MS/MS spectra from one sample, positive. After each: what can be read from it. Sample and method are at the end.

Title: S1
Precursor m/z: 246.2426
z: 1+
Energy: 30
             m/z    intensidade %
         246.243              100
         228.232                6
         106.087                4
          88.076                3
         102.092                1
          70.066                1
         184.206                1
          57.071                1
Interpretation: Ion formula C14H32NO2+; adduct and structure open. tR 185 s.
Annotated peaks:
246.243 C14H32NO2+ (precursor)
228.232 C14H30NO+
184.206 C12H26N+
57.071 C4H9+

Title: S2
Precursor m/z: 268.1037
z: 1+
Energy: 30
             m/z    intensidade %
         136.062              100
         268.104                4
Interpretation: Ion formula C10H14N5O4+; adduct and structure open. tR 187 s.
Ranked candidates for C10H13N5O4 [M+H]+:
2-(hydroxymethyl)-5-(2-imino-1H-purin-9-yl)oxolane-3,4-diol, N=c1nc2c(c[nH]1)ncn2C1OC(CO)C(O)C1O 11%
Adenosine, Nc1ncnc2c1ncn2C1OC(CO)C(O)C1O 7%
2-(6-aminopurin-9-yl)-5-methoxyoxolane-3,4-diol, COC1OC(n2cnc3c(N)ncnc32)C(O)C1O 5%
not listed 77%
Annotated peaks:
268.104 C10H14N5O4+ (precursor)
136.062 C5H6N5+

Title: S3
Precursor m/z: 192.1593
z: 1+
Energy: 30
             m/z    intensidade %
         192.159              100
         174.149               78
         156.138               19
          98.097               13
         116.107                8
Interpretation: Putatively Triisopropanolamine (C9H21NO3, [M+H]+): CC(O)CN(CC(C)O)CC(C)O. tR 182 s.
Annotated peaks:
192.159 C9H22NO3+ (precursor)
174.149 C9H20NO2+
156.138 C9H18NO+
116.107 C6H14NO+
98.097 C6H12N+

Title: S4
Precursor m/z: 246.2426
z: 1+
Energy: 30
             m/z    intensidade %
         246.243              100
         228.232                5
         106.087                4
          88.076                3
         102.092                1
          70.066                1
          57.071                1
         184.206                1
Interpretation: Ion formula C14H32NO2+; adduct and structure open. tR 181 s.
Annotated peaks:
246.243 C14H32NO2+ (precursor)
228.232 C14H30NO+
184.206 C12H26N+
57.071 C4H9+

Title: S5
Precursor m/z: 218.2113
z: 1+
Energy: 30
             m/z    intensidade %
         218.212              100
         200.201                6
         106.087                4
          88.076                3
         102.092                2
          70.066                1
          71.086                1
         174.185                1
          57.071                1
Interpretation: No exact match. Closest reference: Lauryldiethanolamine, CCCCCCCCCCCCN(CCO)CCO ([M+H]+ 274.2741), shifted by -56.0626 (-C4H8). Ion C12H28NO2+, neutral C12H27NO2. The link is tentative. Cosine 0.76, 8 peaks. tR 186 s.
Annotated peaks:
218.212 C12H28NO2+ (precursor)
200.201 C12H26NO+
174.185 C10H24NO+
106.087 C4H12NO2+
102.092 C5H12NO+
88.076 C4H10NO+
71.086 C5H11+
70.066 C4H8N+
57.071 C4H9+

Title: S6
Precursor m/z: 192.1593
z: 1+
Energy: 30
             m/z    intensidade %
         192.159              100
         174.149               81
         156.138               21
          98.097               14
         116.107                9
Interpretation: [M+H]+ of Triisopropanolamine (C9H21NO3); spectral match. CC(O)CN(CC(C)O)CC(C)O. tR 186 s.
Annotated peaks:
192.159 C9H22NO3+ (precursor)
174.149 C9H20NO2+
156.138 C9H18NO+
116.107 C6H14NO+
98.097 C6H12N+

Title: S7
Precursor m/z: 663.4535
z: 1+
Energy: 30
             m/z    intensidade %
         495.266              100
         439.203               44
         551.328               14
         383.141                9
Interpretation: No confident match or formula. tR 188 s.

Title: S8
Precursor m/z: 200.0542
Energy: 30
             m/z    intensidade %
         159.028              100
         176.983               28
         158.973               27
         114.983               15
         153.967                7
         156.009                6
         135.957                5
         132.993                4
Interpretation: Unassigned. tR 185 s.

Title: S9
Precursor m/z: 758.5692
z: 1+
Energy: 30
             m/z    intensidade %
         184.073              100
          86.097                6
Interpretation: [M+H]+ of PC 34:2, C42H80NO8P. tR 182 s.
Annotated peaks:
184.073 C5H15NO4P+
86.097 C5H12N+

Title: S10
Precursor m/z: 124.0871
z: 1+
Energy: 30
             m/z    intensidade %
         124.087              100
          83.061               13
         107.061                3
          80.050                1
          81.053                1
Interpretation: Ion formula C6H10N3+; adduct and structure open. tR 189 s.
Annotated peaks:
124.087 C6H10N3+ (precursor)
107.061 C6H7N2+
83.061 C4H7N2+
80.050 C5H6N+

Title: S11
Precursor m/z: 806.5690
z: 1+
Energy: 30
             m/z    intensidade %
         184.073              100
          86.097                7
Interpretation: [M+H]+ of PC 38:6, C46H80NO8P. tR 189 s.
Annotated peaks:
184.073 C5H15NO4P+
86.097 C5H12N+

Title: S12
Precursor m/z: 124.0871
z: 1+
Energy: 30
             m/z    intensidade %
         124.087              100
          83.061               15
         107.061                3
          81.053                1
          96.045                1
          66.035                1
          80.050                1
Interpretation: Ion formula C6H10N3+; adduct and structure open. tR 185 s.
Annotated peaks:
124.087 C6H10N3+ (precursor)
107.061 C6H7N2+
83.061 C4H7N2+

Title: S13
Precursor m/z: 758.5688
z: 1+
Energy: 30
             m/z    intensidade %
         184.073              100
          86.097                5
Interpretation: [M+H]+ of PC 34:2, C42H80NO8P. tR 186 s.
Annotated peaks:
184.073 C5H15NO4P+
86.097 C5H12N+

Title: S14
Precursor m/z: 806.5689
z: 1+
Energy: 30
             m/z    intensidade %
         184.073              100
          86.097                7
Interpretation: [M+H]+ of PC 38:6, C46H80NO8P. tR 181 s.
Annotated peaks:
184.073 C5H15NO4P+
86.097 C5H12N+

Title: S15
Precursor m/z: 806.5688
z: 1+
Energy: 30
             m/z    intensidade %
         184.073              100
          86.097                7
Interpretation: Lipid: PC 38:6 (C46H80NO8P, [M+H]+). tR 185 s.
Annotated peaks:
184.073 C5H15NO4P+
86.097 C5H12N+

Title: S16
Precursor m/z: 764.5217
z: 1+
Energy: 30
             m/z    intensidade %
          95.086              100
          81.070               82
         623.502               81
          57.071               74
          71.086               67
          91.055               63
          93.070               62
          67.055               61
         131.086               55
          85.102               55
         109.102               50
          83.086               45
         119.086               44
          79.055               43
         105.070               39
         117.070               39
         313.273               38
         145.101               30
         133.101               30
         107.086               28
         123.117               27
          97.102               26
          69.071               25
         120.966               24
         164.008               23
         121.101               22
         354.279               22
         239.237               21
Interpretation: Level 3: PE 38:6 | C43H74NO8P | [M+H]+. tR 188 s.
Annotated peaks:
354.279 C17H41NO4P+
239.237 C16H31O+
145.101 C11H13+
133.101 C10H13+
131.086 C10H11+
123.117 C9H15+
121.101 C9H13+
119.086 C9H11+
117.070 C9H9+
109.102 C8H13+
107.086 C8H11+
105.070 C8H9+
97.102 C7H13+
95.086 C7H11+
93.070 C7H9+
91.055 C7H7+
85.102 C6H13+
83.086 C6H11+
81.070 C6H9+
79.055 C6H7+
71.086 C5H11+
69.071 C5H9+
67.055 C5H7+
57.071 C4H9+

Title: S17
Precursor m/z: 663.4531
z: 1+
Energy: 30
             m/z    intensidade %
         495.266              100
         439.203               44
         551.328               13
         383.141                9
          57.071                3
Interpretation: No confident match or formula. tR 185 s.

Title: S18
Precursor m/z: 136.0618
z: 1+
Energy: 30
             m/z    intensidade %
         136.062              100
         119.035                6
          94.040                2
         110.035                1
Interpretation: Ion formula C5H6N5+; adduct and structure open. tR 184 s.
Annotated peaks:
136.062 C5H6N5+ (precursor)
119.035 C5H3N4+
94.040 C4H4N3+

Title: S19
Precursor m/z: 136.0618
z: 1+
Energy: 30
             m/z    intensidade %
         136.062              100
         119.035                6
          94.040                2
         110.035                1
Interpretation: Ion formula C5H6N5+; adduct and structure open. tR 188 s.
Annotated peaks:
136.062 C5H6N5+ (precursor)
119.035 C5H3N4+
94.040 C4H4N3+

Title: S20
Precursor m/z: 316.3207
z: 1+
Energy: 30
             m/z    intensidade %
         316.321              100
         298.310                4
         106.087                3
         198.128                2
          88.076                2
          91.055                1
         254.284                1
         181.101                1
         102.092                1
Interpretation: Ion formula C19H42NO2+; adduct and structure open. tR 182 s.
Annotated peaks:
316.321 C19H42NO2+ (precursor)
298.310 C19H40NO+
106.087 C4H12NO2+
102.092 C5H12NO+
88.076 C4H10NO+

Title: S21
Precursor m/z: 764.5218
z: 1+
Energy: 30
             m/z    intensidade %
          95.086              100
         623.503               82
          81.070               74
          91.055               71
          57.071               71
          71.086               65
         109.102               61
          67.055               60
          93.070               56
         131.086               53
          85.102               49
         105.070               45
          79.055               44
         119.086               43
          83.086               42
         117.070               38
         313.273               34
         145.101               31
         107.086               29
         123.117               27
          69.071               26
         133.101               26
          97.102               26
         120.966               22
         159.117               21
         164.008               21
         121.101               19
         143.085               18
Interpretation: Level 3: PE 38:6 | C43H74NO8P | [M+H]+. Sum composition; the individual chains are not resolved. tR 184 s.
Annotated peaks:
159.117 C12H15+
145.101 C11H13+
143.085 C11H11+
133.101 C10H13+
131.086 C10H11+
123.117 C9H15+
121.101 C9H13+
119.086 C9H11+
117.070 C9H9+
109.102 C8H13+
107.086 C8H11+
105.070 C8H9+
97.102 C7H13+
95.086 C7H11+
93.070 C7H9+
91.055 C7H7+
85.102 C6H13+
83.086 C6H11+
81.070 C6H9+
79.055 C6H7+
71.086 C5H11+
69.071 C5H9+
67.055 C5H7+
57.071 C4H9+

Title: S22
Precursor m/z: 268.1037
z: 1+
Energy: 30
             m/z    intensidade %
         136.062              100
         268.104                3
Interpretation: Ion formula C10H14N5O4+; adduct and structure open. tR 183 s.
Ranked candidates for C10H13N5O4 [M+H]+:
Adenosine, Nc1ncnc2c1ncn2C1OC(CO)C(O)C1O 27%
2-(hydroxymethyl)-5-(2-imino-1H-purin-9-yl)oxolane-3,4-diol, N=c1nc2c(c[nH]1)ncn2C1OC(CO)C(O)C1O 6%
not listed 67%
Annotated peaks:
268.104 C10H14N5O4+ (precursor)
136.062 C5H6N5+

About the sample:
Organism: Mus musculus
Acquired on: Thermo Q Exactive HF-X Orbitrap
This injection: genotype: hepatic Pptc7 knockout; material: Liver; method: HILIC positive mode; treatment: fasting 18 h; extract: acetonitrile/methanol/water 4/4/2; chromatography: HILIC; Merck ZIC-HILIC (2.1x100 mm, 3.5 μm)
Dataset: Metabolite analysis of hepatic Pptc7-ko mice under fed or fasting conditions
